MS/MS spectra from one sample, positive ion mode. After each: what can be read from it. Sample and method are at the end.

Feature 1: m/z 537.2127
{"x": [137.0598, 309.1123, 321.1121, 161.0600, 175.0756, 187.0757, 131.0493, 219.0805, 311.1279, 91.0548, 105.0702, 199.0756, 279.1016, 127.0394, 251.1069, 85.0292, 289.0858, 231.0799], "RelativeIntensity": [999, 386, 291, 212, 208, 177, 162, 158, 145, 119, 116, 109, 109, 99, 99, 96, 93, 91], "label": ["C8H9O2+", "C19H17O4+", "C20H17O4+", "C10H9O2+", "C11H11O2+", "C12H11O2+", "C9H7O+", "C16H11O+", "C19H19O4+", "C7H7+", "C8H9+", "C13H11O2+", "C18H15O3+", "C6H7O3+", "C17H15O2+", "C4H5O2+", "C19H13O3+", ""]}
Call: The ion is C30H33O9+. (p = 0.96). CE 27.5.
Possible structures (probability): COc1cc(C(O)C(CO)Oc2ccc(C3Oc4c(OC)cc(C=CCO)cc4C3CO)cc2OC)ccc1O as [M+H-H2O]+: 16%; COc1cc(C2Oc3c(OC)cc(C4Oc5c(OC)cc(C=CCO)cc5C4CO)cc3C2CO)ccc1O as [M+H]+: 6%; none of these: 78%

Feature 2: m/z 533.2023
{"x": [167.0706, 175.0758, 353.1384, 107.0497, 187.0758, 287.0548, 321.1128, 85.0291, 193.0862, 341.1386, 191.0704, 199.0759, 105.0705, 79.0551, 289.0861, 69.0344, 261.0918, 91.0547], "RelativeIntensity": [999, 362, 274, 193, 169, 165, 159, 154, 153, 153, 122, 116, 92, 89, 87, 85, 83, 78], "label": ["C9H11O3+", "C11H11O2+", "C21H21O5+", "C7H7O+", "C12H11O2+", "C15H11O6+", "C20H17O4+", "C4H5O2+", "C11H13O3+", "C20H21O5+", "C11H11O3+", "C13H11O2+", "C8H9+", "C6H7+", "C19H13O3+", "C4H5O+", "C18H13O2+", "C7H7+"]}
Call: The ion is C27H33O11+. (p = 1.00). CE 27.5.

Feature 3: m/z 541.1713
{"x": [105.0340, 107.0496, 139.0391, 249.0761, 81.0342, 257.0810, 97.0290, 85.0292, 53.0395, 127.0392, 247.0601, 163.0391, 181.0496, 109.0288, 205.0499, 95.0497, 123.0443, 149.0601], "RelativeIntensity": [999, 377, 355, 143, 133, 104, 94, 85, 78, 76, 76, 74, 73, 70, 70, 66, 66, 64], "label": ["C7H5O+", "C7H7O+", "C7H7O3+", "C13H13O5+", "C5H5O+", "C15H13O4+", "C5H5O2+", "C4H5O2+", "C4H5+", "C6H7O3+", "C13H11O5+", "C9H7O3+", "C9H9O4+", "C6H5O2+", "C11H9O4+", "C6H7O+", "C7H7O2+", "C9H9O2+"]}
Call: The ion is C28H29O11+. (p = 0.99). CE 27.5.

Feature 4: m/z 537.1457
{"x": [127.0392, 109.0289, 85.0291, 81.0342, 69.0343, 97.0290], "RelativeIntensity": [999, 84, 62, 53, 47, 42], "label": ["C6H7O3+", "C6H5O2+", "C4H5O2+", "C5H5O+", "C4H5O+", "C5H5O2+"]}
Call: The ion is C21H29O16+. (p = 0.99). CE 27.5.

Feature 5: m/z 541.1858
{"x": [271.0965, 243.1018, 541.1850, 212.0832, 228.0782, 225.0910, 272.1033, 509.1595], "RelativeIntensity": [999, 251, 131, 113, 78, 69, 55, 52], "label": ["C16H15O4+", "C15H15O3+", "C32H29O8+ (precursor)", "C14H12O2+•", "", "C15H13O2+", "", "C31H25O7+ (CH4O lost)"]}
Call: The ion is C32H29O8+. (p = 0.96). CE 27.5.

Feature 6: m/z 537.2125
{"x": [137.0598, 321.1121, 309.1124, 127.0392, 175.0756, 161.0599, 311.1278, 187.0755, 199.0753, 219.0809, 293.1163, 261.0913, 251.1063, 279.1020, 105.0704, 147.0442, 91.0548, 291.1021], "RelativeIntensity": [999, 307, 280, 239, 228, 206, 191, 171, 151, 138, 115, 114, 110, 110, 109, 106, 102, 84], "label": ["C8H9O2+", "C20H17O4+", "C19H17O4+", "C6H7O3+", "C11H11O2+", "C10H9O2+", "C19H19O4+", "C12H11O2+", "C13H11O2+", "C16H11O+", "", "C18H13O2+", "", "C18H15O3+", "C8H9+", "C9H7O2+", "C7H7+", "C19H15O3+"]}
Call: The ion is C30H33O9+. (p = 0.96). CE 27.5.
Possible structures (probability): COc1cc(C(O)C(CO)Oc2ccc(C3Oc4c(OC)cc(C=CCO)cc4C3CO)cc2OC)ccc1O as [M+H-H2O]+: 16%; COc1cc(C2Oc3c(OC)cc(C4Oc5c(OC)cc(C=CCO)cc5C4CO)cc3C2CO)ccc1O as [M+H]+: 6%; none of these: 78%

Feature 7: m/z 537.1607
{"x": [81.0342, 127.0393, 109.0289, 91.0549, 119.0495, 117.0702, 161.0600, 85.0291, 169.0498, 189.0548, 115.0546, 145.0650, 99.0447, 269.0812, 143.0494, 171.0439, 217.0499, 187.0604], "RelativeIntensity": [999, 907, 861, 723, 575, 503, 485, 412, 381, 289, 203, 194, 183, 145, 141, 125, 97, 93], "label": ["C5H5O+", "C6H7O3+", "C6H5O2+", "C7H7+", "C8H7O+", "C9H9+", "C10H9O2+", "C4H5O2+", "C8H9O4+", "C11H9O3+", "C9H7+", "C10H9O+", "C5H7O2+", "C16H13O4+", "C10H7O+", "C11H7O2+", "C12H9O4+", "C8H11O5+"]}
Call: The ion is C25H29O13+. (p = 0.98). CE 27.5.

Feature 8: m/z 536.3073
{"x": [91.0548, 81.0706, 135.1170, 119.0343, 119.0860, 203.1796, 127.0394, 107.0860, 105.0703, 193.0863, 84.0815, 101.0239, 133.1015, 221.1898, 93.0706, 109.1017, 127.1120, 79.0551], "RelativeIntensity": [999, 816, 803, 755, 713, 535, 511, 477, 405, 390, 342, 324, 310, 306, 304, 284, 266, 245], "label": ["C7H7+", "C6H9+", "C10H15+", "C4H7O4+", "C9H11+", "C15H23+", "C6H7O3+", "C8H11+", "C8H9+", "C11H13O3+", "", "C4H5O3+", "C10H13+", "C15H25O+", "C7H9+", "C8H13+", "C8H15O+", "C6H7+"]}
Call: The ion is C25H46NO11+. (p = 0.99). CE 27.5.

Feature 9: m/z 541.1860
{"x": [271.0966, 243.1018, 541.1832, 212.0833, 228.0781, 225.0909, 509.1597], "RelativeIntensity": [999, 263, 206, 110, 97, 71, 42], "label": ["C16H15O4+", "C15H15O3+", "C32H29O8+ (precursor)", "C14H12O2+•", "", "C15H13O2+", "C31H25O7+ (CH4O lost)"]}
Call: The ion is C32H29O8+. (p = 0.96). CE 27.5.

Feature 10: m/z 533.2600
{"x": [85.0291, 191.1432, 145.0497, 97.0290, 69.0344, 135.0807, 127.0393, 533.2598, 165.1276, 123.0808, 209.1539, 193.1590, 81.0343, 109.0286, 61.0293, 371.2072, 57.0344, 95.0498], "RelativeIntensity": [999, 930, 428, 385, 359, 312, 301, 255, 240, 196, 156, 138, 122, 122, 95, 94, 79, 72], "label": ["C4H5O2+", "C13H19O+", "C6H9O4+", "C5H5O2+", "C4H5O+", "C9H11O+", "C6H7O3+", "C25H41O12+ (precursor)", "C11H17O+", "C8H11O+", "C13H21O2+", "C13H21O+", "C5H5O+", "C6H5O2+", "C2H5O2+", "C19H31O7+", "C3H5O+", "C6H7O+"]}
Call: The ion is C25H41O12+. (p = 0.98). CE 27.5.

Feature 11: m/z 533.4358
{"x": [533.4350, 81.0705, 95.0861, 107.0859, 93.0704, 119.0858, 105.0704, 121.1014, 109.1015, 133.1014, 159.1169, 67.0550, 147.1169, 145.1013, 135.1168, 149.1327, 173.1328, 91.0548], "RelativeIntensity": [999, 842, 760, 686, 535, 474, 466, 460, 437, 395, 332, 321, 306, 287, 267, 250, 231, 229], "label": ["C37H57O2+ (precursor)", "C6H9+", "C7H11+", "C8H11+", "C7H9+", "C9H11+", "C8H9+", "C9H13+", "C8H13+", "C10H13+", "C12H15+", "C5H7+", "C11H15+", "C11H13+", "C10H15+", "C11H17+", "C13H17+", "C7H7+"]}
Call: Best formula C37H56O2 as [M+H]+; not identified further. CE 27.5.

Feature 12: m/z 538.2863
{"x": [153.1275, 85.0291, 71.0499, 127.0393, 205.0708, 109.0289, 81.0343, 135.1169, 81.0706, 69.0343, 103.0394, 83.0498, 111.0445, 237.0760, 93.0706, 129.0548, 187.0603, 315.1077], "RelativeIntensity": [999, 690, 439, 377, 351, 252, 212, 210, 187, 184, 170, 150, 133, 129, 124, 124, 111, 110], "label": ["C10H17O+", "C4H5O2+", "C4H7O+", "C6H7O3+", "C8H13O6+", "C6H5O2+", "C5H5O+", "C10H15+", "C6H9+", "C4H5O+", "C4H7O3+", "C5H7O+", "C6H7O2+", "C12H13O5+", "C7H9+", "C6H9O3+", "C8H11O5+", ""]}
Call: Ion C24H44NO12+, likely [M+NH4]+ of C24H40O12; structure open. (p = 0.99). CE 27.5.

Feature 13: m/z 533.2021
{"x": [167.0704, 175.0756, 353.1378, 107.0495, 187.0755, 341.1383, 85.0291, 321.1121, 193.0860, 199.0756, 79.0550, 191.0701, 161.0600, 69.0343, 289.0860, 261.0911, 105.0704, 309.1133], "RelativeIntensity": [999, 372, 219, 204, 167, 166, 164, 146, 131, 119, 107, 107, 99, 89, 77, 75, 71, 64], "label": ["C9H11O3+", "C11H11O2+", "", "C7H7O+", "C12H11O2+", "C20H21O5+", "C4H5O2+", "C20H17O4+", "C11H13O3+", "C13H11O2+", "C6H7+", "C11H11O3+", "C10H9O2+", "C4H5O+", "C19H13O3+", "C18H13O2+", "C8H9+", "C19H17O4+"]}
Call: The ion is C27H33O11+. (p = 1.00). CE 27.5.

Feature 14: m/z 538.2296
{"x": [137.0598, 175.0755, 311.1279, 161.0600, 251.1069, 279.1018, 475.3121, 323.1277, 187.0754, 341.1389, 219.0805, 105.0703, 85.0291, 122.0366, 149.0597, 193.0862, 329.1373, 191.0858], "RelativeIntensity": [999, 275, 252, 170, 110, 109, 105, 88, 75, 74, 67, 64, 59, 54, 54, 54, 49, 48], "label": ["C8H9O2+", "C11H11O2+", "C19H19O4+", "C10H9O2+", "C17H15O2+", "C18H15O3+", "", "", "C12H11O2+", "C20H21O5+", "C16H11O+", "", "C4H5O2+", "", "C9H9O2+", "C11H13O3+", "", "C15H11+"]}
Call: Tentative: Dehydrodiconiferyl alcohol 4-O-beta-D-glucopyranoside (C26H32O11, [M+NH4]+), COc1cc(C2Oc3c(OC)cc(C=CCO)cc3C2CO)ccc1OC1OC(CO)C(O)C(O)C1O, or a close isomer. Compound class: Phenylpropanoids and polyketides > 2-arylbenzofuran flavonoids. CE 27.5.

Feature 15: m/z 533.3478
{"x": [177.0548, 145.0285, 117.0339, 89.0392, 149.0600, 81.0706, 67.0551, 69.0708, 95.0861], "RelativeIntensity": [999, 450, 186, 72, 57, 49, 46, 42, 40], "label": ["C10H9O3+", "C9H5O2+", "C8H5O+", "C7H5+", "C9H9O2+", "C6H9+", "C5H7+", "C5H9+", "C7H11+"]}
Call: The ion is C31H49O7+. (p = 0.99). CE 27.5.

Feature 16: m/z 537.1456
{"x": [127.0392, 109.0289, 81.0342, 85.0291, 69.0343], "RelativeIntensity": [999, 80, 59, 56, 41], "label": ["C6H7O3+", "C6H5O2+", "C5H5O+", "C4H5O2+", "C4H5O+"]}
Call: The ion is C21H29O16+. (p = 0.99). CE 27.5.

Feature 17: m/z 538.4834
{"x": [248.2375, 94.0658, 81.0706, 67.0552, 79.0551, 95.0735, 69.0708, 93.0704, 236.2379, 266.2483, 121.1016, 502.4626, 55.0552, 91.0547, 95.0862, 82.0658, 107.0861, 219.2105], "RelativeIntensity": [999, 234, 133, 125, 107, 105, 95, 94, 92, 86, 83, 83, 81, 80, 77, 69, 68, 66], "label": ["C17H30N+", "C6H8N+", "C6H9+", "C5H7+", "C6H7+", "", "C5H9+", "C7H9+", "C16H30N+", "C17H32NO+", "C9H13+", "C33H60NO2+ (2 H2O lost)", "C4H7+", "C7H7+", "C7H11+", "C5H8N+", "C8H11+", "C16H27+"]}
Call: The ion is C33H64NO4+. (p = 1.00). CE 27.5.

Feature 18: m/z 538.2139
{"x": [147.0442, 179.0704, 119.0495, 91.0549, 85.0291, 197.0812, 127.0391, 133.0649, 145.0495], "RelativeIntensity": [999, 777, 257, 142, 122, 80, 56, 55, 40], "label": ["C9H7O2+", "C10H11O3+", "C8H7O+", "C7H7+", "C4H5O2+", "C10H13O4+", "C6H7O3+", "C9H9O+", "C6H9O4+"]}
Call: Level 3: related to the [M+NH4]+ ion of 3-[4-(beta-D-Glucopyranosyloxy)-3,5-dimethoxyphenyl]-2-propen-1-yl beta-D-glucopyranoside, COc1cc(C=CCOC2OC(CO)C(O)C(O)C2O)cc(OC)c1OC1OC(CO)C(O)C(O)C1O, with -CH2 (-14.0157 Da). 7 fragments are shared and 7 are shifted. That gives C22H32O14 ([M+NH4]+). The scaffold is a hypothesis. CE 27.5.

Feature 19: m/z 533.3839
{"x": [177.0548, 515.3735, 81.0706, 93.0704, 67.0551, 95.0861, 79.0549, 107.0860, 55.0551, 533.3833, 145.0285, 105.0703, 91.0548, 135.1170, 109.1016, 119.0858, 121.1015, 83.0862], "RelativeIntensity": [999, 961, 848, 829, 822, 637, 587, 527, 488, 482, 475, 450, 450, 444, 330, 317, 316, 306], "label": ["C10H9O3+", "C32H51O5+ (H2O lost)", "C6H9+", "C7H9+", "C5H7+", "C7H11+", "C6H7+", "C8H11+", "C4H7+", "C32H53O6+ (precursor)", "C9H5O2+", "C8H9+", "C7H7+", "C10H15+", "C8H13+", "C9H11+", "C9H13+", "C6H11+"]}
Call: The ion is C32H53O6+. (p = 0.96). CE 27.5.

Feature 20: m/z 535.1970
{"x": [137.0598, 325.1070, 187.0755, 337.1065, 161.0598, 175.0754, 91.0549, 162.0677, 301.1073, 147.0443, 153.0550, 105.0704, 131.0493, 199.0756, 150.0679, 265.0854, 309.1118, 297.1119], "RelativeIntensity": [999, 879, 817, 651, 620, 535, 425, 414, 403, 386, 362, 357, 324, 324, 323, 289, 286, 283], "label": ["C8H9O2+", "C19H17O5+", "C12H11O2+", "", "C10H9O2+", "C11H11O2+", "C7H7+", "C10H10O2+•", "C17H17O5+", "C9H7O2+", "C8H9O3+", "C8H9+", "C9H7O+", "C13H11O2+", "C9H10O2+•", "", "", ""]}
Call: The ion is C30H31O9+. (p = 0.96). CE 27.5.

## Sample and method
Organism listed for the study: Arundina graminifolia
Mass spectrometer: Q Exactive
Study: Reference metabolome of Arundina graminifolia, several tissues, redundant spectra removed
